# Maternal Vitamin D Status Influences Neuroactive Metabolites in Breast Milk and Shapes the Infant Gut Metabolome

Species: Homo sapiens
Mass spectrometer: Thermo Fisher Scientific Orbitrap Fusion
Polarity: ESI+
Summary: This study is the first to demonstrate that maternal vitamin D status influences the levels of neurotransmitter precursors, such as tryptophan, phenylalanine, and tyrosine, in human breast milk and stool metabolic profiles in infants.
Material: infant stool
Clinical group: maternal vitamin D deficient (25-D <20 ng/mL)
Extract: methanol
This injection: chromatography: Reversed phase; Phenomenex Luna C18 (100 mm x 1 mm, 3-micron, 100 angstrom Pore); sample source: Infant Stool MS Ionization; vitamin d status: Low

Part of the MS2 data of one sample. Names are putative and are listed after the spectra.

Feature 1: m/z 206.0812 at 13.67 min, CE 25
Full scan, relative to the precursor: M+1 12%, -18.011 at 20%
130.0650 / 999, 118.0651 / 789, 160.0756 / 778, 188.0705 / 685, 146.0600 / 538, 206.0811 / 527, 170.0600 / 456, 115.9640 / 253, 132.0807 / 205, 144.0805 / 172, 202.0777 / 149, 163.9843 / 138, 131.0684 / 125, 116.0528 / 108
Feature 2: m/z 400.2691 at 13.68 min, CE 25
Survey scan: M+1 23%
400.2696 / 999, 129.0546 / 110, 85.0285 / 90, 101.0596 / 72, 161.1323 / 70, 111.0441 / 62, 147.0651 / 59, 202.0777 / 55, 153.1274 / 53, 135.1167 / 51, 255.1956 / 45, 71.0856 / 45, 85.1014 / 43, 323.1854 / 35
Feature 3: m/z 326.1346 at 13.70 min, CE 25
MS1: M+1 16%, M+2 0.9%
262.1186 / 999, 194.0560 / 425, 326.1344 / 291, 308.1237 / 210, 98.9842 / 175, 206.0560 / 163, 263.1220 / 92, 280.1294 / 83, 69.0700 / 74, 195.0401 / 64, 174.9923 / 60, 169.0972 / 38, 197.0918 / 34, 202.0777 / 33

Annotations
1 (206.0812): [M+H]+ of Indolelactic acid (C11H11NO3); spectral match. O=C(O)C(O)Cc1c[nH]c2ccccc12. Compound class: Organoheterocyclic compounds / Indoles and derivatives.
Peak assignments: m/z 118.0651 C8H8N+ (piece *c1c[nH]c2ccccc12); m/z 130.0650 C9H8N+ indolylmethyl (quinolinium); m/z 132.0807 C9H10N+ (piece *Cc1c[nH]c2ccccc12); m/z 144.0805 C10H10N+; m/z 146.0600 C9H8NO+; m/z 160.0756 C10H10NO+; m/z 170.0600 C11H8NO+; m/z 188.0705 C11H10NO2+; m/z 206.0811 C11H12NO3+ (precursor)
2 (400.2691): [M+H]+ of CAR 14:2;O2, C21H37NO6 (rule-based lipid annotation).
Peak assignments: m/z 71.0856 C5H11+; m/z 85.0285 C4H5O2+; m/z 85.1014 C6H13+; m/z 101.0596 C5H9O2+; m/z 111.0441 C6H7O2+; m/z 129.0546 C6H9O3+; m/z 135.1167 C10H15+; m/z 147.0651 C6H11O4+; m/z 153.1274 C10H17O+; m/z 161.1323 C12H17+; m/z 255.1956 C15H27O3+; m/z 323.1854 C18H27O5+; m/z 400.2696 C21H38NO6+ (precursor)
3 (326.1346): C14H20N3O6+; most likely C14H19N3O6 as [M+H]+. No structure assigned. Class: Carboxylic acids and derivatives.
Peak assignments: m/z 69.0700 C5H9+; m/z 194.0560 C8H8N3O3+; m/z 195.0401 C8H7N2O4+; m/z 206.0560 C9H8N3O3+; m/z 262.1186 C13H16N3O3+; m/z 280.1294 C13H18N3O4+; m/z 308.1237 C14H18N3O5+; m/z 326.1344 C14H20N3O6+ (precursor)
